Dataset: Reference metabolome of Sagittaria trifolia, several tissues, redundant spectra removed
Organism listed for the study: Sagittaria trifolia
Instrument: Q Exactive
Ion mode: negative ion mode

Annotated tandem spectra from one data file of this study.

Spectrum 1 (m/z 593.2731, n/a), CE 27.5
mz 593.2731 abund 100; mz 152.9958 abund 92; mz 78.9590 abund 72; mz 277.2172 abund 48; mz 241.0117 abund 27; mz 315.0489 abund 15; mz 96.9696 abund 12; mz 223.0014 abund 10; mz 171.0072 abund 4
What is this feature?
[M-H]- of LPI 18:3, C27H47O12P (rule-based lipid annotation). Double-bond position and branching are not determined.
Fragment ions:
78.9590: O3P-
96.9696: H2O4P-
152.9958: C3H6O5P-
171.0072: C3H8O6P-
223.0014: C6H8O7P-
241.0117: C6H10O8P-
277.2172: C18H29O2-
315.0489: C9H16O10P-
593.2731: precursor

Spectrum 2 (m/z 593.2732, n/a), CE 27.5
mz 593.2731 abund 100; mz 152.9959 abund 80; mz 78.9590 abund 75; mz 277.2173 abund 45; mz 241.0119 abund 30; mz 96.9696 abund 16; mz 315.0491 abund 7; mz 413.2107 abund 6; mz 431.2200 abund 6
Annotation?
lysophosphatidylinositol; LPI 18:3; C27H47O12P; [M-H]-. Double-bond position and branching are not determined.
Fragment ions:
78.9590: O3P-
96.9696: H2O4P-
152.9959: C3H6O5P-
241.0119: C6H10O8P-
277.2173: C18H29O2-
315.0491: C9H16O10P-
413.2107: C21H34O6P-
431.2200: C21H36O7P-
593.2731: precursor

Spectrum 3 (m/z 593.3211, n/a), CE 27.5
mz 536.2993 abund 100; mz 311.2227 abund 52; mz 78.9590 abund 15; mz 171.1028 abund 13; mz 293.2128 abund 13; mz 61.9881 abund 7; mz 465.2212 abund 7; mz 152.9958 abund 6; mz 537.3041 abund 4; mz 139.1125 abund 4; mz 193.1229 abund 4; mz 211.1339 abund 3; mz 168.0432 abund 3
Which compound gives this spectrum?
Unknown.

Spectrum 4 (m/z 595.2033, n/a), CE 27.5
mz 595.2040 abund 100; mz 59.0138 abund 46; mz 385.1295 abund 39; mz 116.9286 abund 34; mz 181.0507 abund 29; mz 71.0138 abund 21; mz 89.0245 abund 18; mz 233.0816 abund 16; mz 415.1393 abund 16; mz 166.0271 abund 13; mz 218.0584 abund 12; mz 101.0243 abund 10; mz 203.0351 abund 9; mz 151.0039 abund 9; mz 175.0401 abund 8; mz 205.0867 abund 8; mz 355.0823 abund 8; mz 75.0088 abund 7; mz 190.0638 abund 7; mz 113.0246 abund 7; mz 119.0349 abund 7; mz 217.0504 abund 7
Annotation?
Likely formula C28H36O14 ([M-H]-, ion C28H35O14-). Class: Lignan glycosides.
Fragment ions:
59.0138: C2H3O2-
71.0138: C3H3O2-
75.0088: C2H3O3-
89.0245: C3H5O3-
101.0243: C4H5O3-
113.0246: C5H5O3-
119.0349: C4H7O4-
166.0271: C8H6O4-•
175.0401: C10H7O3-
181.0507: C9H9O4-
190.0638: C11H10O3-•
203.0351: C11H7O4-
205.0867: C12H13O3-
217.0504: C12H9O4-
218.0584: C12H10O4-•
233.0816: C13H13O4-
355.0823: C19H15O7-
385.1295: C21H21O7-
415.1393: C22H23O8-
595.2040: precursor

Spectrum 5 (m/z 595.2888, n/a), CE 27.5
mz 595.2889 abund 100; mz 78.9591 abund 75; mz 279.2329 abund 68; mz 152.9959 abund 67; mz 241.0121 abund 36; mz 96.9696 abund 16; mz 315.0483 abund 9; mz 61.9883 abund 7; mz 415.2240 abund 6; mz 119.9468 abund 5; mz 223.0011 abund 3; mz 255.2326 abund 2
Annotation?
LPI 18:2, C27H49O12P, [M-H]-; lysophosphatidylinositol by its class-specific fragments. Double-bond position and branching are not determined.
Fragment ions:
78.9591: O3P-
96.9696: H2O4P-
152.9959: C3H6O5P-
241.0121: C6H10O8P-
279.2329: C18H31O2-
315.0483: C9H16O10P-
595.2889: precursor
